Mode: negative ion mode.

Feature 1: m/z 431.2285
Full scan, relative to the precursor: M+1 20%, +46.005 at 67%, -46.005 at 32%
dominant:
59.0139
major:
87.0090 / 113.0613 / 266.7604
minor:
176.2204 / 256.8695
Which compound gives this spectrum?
Composition C21H35O9-; not identified further. RT 5.3 min. CE 30.
Peak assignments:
- 59.0139 C2H3O2-
- 87.0090 C3H3O3-
- 113.0613 C6H9O2-

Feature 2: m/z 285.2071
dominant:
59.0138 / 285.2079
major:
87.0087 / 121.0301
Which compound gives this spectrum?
Composition C16H29O4-; not identified further. RT 5.4 min. CE 30.
Peak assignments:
- 59.0138 C2H3O2-
- 87.0087 C3H3O3-
- 121.0301 C7H5O2-
- 285.2079 C16H29O4- (precursor)

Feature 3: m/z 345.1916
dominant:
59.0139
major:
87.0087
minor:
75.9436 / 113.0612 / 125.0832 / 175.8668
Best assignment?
Composition C17H29O7-; not identified further. RT 5.4 min. CE 30.
Peak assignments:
- 59.0139 C2H3O2-
- 87.0087 C3H3O3-
- 113.0612 C6H9O2-

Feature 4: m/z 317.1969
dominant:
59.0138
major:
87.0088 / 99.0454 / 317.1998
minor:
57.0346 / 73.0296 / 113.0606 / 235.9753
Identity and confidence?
Composition C16H29O6-; not identified further. RT 5.4 min. CE 30.
Peak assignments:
- 57.0346 C3H5O-
- 59.0138 C2H3O2-
- 73.0296 C3H5O2-
- 87.0088 C3H3O3-
- 99.0454 C5H7O2-
- 113.0606 C6H9O2-
- 317.1998 C16H29O6- (precursor)

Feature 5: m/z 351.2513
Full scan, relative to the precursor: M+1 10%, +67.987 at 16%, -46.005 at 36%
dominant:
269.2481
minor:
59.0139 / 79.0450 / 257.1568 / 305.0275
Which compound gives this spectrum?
Composition C19H36NaO4-; not identified further. Likely class: Fatty Acyls. Another ion of the same compound would help confirm this. RT 5.4 min. CE 30.
Peak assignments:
- 59.0139 C2H3O2-
- 269.2481 C17H33O2-

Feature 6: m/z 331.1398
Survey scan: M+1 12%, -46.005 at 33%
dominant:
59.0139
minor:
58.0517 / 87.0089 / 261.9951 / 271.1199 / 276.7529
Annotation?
Composition C15H23O8-; not identified further. RT 5.4 min. CE 30.
Peak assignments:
- 59.0139 C2H3O2-
- 87.0089 C3H3O3-

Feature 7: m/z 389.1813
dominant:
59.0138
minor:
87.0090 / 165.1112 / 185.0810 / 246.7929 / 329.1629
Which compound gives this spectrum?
Composition C18H29O9-; not identified further. RT 5.4 min. CE 30.
Peak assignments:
- 59.0138 C2H3O2-
- 87.0090 C3H3O3-
- 185.0810 C9H13O4-

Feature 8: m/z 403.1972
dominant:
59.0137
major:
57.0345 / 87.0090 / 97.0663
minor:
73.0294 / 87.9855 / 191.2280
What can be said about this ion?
Composition C19H31O9-; not identified further. RT 5.4 min. CE 30.
Peak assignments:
- 57.0345 C3H5O-
- 59.0137 C2H3O2-
- 73.0294 C3H5O2-
- 87.0090 C3H3O3-
- 97.0663 C6H9O-

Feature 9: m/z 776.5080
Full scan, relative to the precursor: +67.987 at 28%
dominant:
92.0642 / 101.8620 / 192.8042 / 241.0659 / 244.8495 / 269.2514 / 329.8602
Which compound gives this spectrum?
No annotation. RT 5.4 min. CE 30.

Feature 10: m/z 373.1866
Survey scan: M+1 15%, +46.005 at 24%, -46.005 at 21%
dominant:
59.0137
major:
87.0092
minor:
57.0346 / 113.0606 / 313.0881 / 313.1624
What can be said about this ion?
Composition C18H29O8-; not identified further. RT 5.4 min. CE 30.
Peak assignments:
- 57.0346 C3H5O-
- 59.0137 C2H3O2-
- 87.0092 C3H3O3-
- 113.0606 C6H9O2-

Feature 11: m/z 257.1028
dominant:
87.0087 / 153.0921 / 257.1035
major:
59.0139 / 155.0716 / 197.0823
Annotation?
Composition C12H17O6-; not identified further. RT 5.4 min. CE 30.
Peak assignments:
- 59.0139 C2H3O2-
- 87.0087 C3H3O3-
- 153.0921 C9H13O2-
- 155.0716 C8H11O3-
- 197.0823 C10H13O4-
- 257.1035 C12H17O6- (precursor)

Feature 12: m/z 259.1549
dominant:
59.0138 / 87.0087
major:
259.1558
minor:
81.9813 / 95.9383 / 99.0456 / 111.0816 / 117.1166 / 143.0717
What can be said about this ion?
Composition C13H23O5-; not identified further. RT 5.4 min. CE 30.
Peak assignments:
- 59.0138 C2H3O2-
- 87.0087 C3H3O3-
- 99.0456 C5H7O2-
- 111.0816 C7H11O-
- 143.0717 C7H11O3-
- 259.1558 C13H23O5- (precursor)

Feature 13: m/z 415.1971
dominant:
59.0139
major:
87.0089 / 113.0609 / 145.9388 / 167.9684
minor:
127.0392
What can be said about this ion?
Composition C20H31O9-; not identified further. RT 5.4 min. CE 30.
Peak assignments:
- 59.0139 C2H3O2-
- 87.0089 C3H3O3-
- 113.0609 C6H9O2-
- 127.0392 C6H7O3-

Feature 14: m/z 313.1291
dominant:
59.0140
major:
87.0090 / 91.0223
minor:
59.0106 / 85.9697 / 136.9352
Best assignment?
Composition C15H21O7-; not identified further. Another ion of the same compound would help confirm this. RT 5.4 min. CE 30.
Peak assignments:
- 59.0140 C2H3O2-
- 87.0090 C3H3O3-

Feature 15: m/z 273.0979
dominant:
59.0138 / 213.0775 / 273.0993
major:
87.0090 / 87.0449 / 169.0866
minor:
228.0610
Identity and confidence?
Composition C12H17O7-; not identified further. RT 5.4 min. CE 30.
Peak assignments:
- 59.0138 C2H3O2-
- 87.0090 C3H3O3-
- 87.0449 C4H7O2-
- 169.0866 C9H13O3-
- 213.0775 C10H13O5-
- 273.0993 C12H17O7- (precursor)

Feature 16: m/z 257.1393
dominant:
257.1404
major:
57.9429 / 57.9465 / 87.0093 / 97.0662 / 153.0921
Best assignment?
Composition C13H21O5-; not identified further. RT 5.4 min. CE 30.
Peak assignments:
- 87.0093 C3H3O3-
- 97.0662 C6H9O-
- 153.0921 C9H13O2-
- 257.1404 C13H21O5- (precursor)

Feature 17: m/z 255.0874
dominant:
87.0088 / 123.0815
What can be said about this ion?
Composition C12H15O6-; not identified further. RT 5.4 min. CE 30.
Peak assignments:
- 87.0088 C3H3O3-
- 123.0815 C8H11O-

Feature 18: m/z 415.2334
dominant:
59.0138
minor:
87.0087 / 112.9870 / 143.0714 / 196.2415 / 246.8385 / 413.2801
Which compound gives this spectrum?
Composition C21H35O8-; not identified further. RT 5.4 min. CE 30.
Peak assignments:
- 59.0138 C2H3O2-
- 87.0087 C3H3O3-
- 112.9870 C4HO4-
- 143.0714 C7H11O3-

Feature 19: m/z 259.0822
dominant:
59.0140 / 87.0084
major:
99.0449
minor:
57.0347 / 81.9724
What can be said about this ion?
Composition C11H15O7-; not identified further. RT 5.4 min. CE 30.
Peak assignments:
- 57.0347 C3H5O-
- 59.0140 C2H3O2-
- 87.0084 C3H3O3-
- 99.0449 C5H7O2-

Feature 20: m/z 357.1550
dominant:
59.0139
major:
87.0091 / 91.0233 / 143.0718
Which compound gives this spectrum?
Composition C17H25O8-; not identified further. RT 5.4 min. CE 30.
Peak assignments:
- 59.0139 C2H3O2-
- 87.0091 C3H3O3-
- 143.0718 C7H11O3-

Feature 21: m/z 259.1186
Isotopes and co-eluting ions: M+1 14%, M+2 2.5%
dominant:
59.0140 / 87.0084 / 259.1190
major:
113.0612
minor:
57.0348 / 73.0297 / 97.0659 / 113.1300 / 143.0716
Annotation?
Composition C12H19O6-; not identified further. RT 5.4 min. CE 30.
Peak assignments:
- 57.0348 C3H5O-
- 59.0140 C2H3O2-
- 73.0297 C3H5O2-
- 87.0084 C3H3O3-
- 97.0659 C6H9O-
- 113.0612 C6H9O2-
- 143.0716 C7H11O3-
- 259.1190 C12H19O6- (precursor)

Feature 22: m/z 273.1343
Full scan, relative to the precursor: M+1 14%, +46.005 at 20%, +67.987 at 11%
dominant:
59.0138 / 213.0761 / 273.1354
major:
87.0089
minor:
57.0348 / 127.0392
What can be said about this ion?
Composition C13H21O6-; not identified further. RT 5.4 min. CE 30.
Peak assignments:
- 57.0348 C3H5O-
- 59.0138 C2H3O2-
- 87.0089 C3H3O3-
- 127.0392 C6H7O3-
- 213.0761 C10H13O5-
- 273.1354 C13H21O6- (precursor)

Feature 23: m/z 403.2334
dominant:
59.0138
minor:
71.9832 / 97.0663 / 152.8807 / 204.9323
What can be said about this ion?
Composition C20H35O8-; not identified further. RT 5.5 min. CE 30.
Peak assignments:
- 59.0138 C2H3O2-
- 97.0663 C6H9O-

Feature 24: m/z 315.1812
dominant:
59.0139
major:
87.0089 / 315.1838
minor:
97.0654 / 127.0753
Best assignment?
Composition C16H27O6-; not identified further. RT 5.5 min. CE 30.
Peak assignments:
- 59.0139 C2H3O2-
- 87.0089 C3H3O3-
- 97.0654 C6H9O-
- 315.1838 C16H27O6- (precursor)

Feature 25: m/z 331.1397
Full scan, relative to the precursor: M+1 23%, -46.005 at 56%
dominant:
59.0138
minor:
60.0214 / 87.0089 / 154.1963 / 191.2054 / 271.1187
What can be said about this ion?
Composition C15H23O8-; not identified further. RT 5.5 min. CE 30.
Peak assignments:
- 59.0138 C2H3O2-
- 87.0089 C3H3O3-
- 271.1187 C13H19O6-

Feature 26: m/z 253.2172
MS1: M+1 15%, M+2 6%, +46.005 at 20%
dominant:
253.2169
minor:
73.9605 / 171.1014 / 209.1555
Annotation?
Composition C16H29O2-; not identified further. RT 5.5 min. CE 30.
Peak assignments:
- 209.1555 C13H21O2-
- 253.2169 C16H29O2- (precursor)

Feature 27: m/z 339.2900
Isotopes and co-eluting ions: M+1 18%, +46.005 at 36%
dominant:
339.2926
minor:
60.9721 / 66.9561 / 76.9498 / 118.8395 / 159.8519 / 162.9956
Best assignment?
Not annotated. RT 5.5 min. CE 30.

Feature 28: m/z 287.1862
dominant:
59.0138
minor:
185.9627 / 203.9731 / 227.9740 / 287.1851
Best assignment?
Composition C15H27O5-; not identified further. Another ion of the same compound would help confirm this. RT 5.5 min. CE 30.
Peak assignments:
- 59.0138 C2H3O2-
- 287.1851 C15H27O5- (precursor)

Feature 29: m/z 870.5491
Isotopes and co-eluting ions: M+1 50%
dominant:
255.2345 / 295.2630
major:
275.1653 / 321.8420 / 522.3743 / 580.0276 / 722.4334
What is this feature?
Unassigned. RT 5.5 min. CE 30.

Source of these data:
Mass spectrometer: Thermo Orbitrap ID-X Tribrid
This injection: method: negative mode lipidomics, C18; run type: pooled QC; material: Worms; chromatography: Reversed phase; Thermo Accucore Vanquish C18+ UHPLC (100 x 2.1mm, 1.5um)
Title: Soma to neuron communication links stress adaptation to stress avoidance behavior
